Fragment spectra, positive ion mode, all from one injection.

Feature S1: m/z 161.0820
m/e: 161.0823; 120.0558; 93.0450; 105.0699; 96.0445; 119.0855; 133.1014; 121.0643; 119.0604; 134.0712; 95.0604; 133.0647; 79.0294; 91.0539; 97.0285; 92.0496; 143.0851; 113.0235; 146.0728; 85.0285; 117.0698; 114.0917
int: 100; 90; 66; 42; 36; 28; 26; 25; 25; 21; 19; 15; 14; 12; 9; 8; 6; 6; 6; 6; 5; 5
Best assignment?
The ion is C8H9N4+. Estimated probability 1.00. tR 0.1 min.

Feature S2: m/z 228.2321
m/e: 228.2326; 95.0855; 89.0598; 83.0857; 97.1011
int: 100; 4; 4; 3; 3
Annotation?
The ion is C14H30NO+. Estimated probability 0.99. tR 0.1 min.

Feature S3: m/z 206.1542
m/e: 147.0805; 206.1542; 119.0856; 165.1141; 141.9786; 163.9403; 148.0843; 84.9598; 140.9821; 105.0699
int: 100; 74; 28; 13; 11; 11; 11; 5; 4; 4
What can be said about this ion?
The ion is C13H20NO+. Estimated probability 0.99. tR 1.0 min.
Candidates for C13H20NO [M]+, with the chance of each: trimethyl-(2-methyl-3-oxo-3-phenylpropyl)azanium, CC(C[N+](C)(C)C)C(=O)c1ccccc1 0.09 | CC(C)(C(=O)c1ccccc1)[N+](C)(C)C (in silico) 0.03 | other 0.88

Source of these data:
MS platform: Q Exactive
Method: C18 UHPLC, Q Exactive, positive mode
Run type: blank
Dataset: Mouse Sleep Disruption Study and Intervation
Tags: Sleep Disruption
Repository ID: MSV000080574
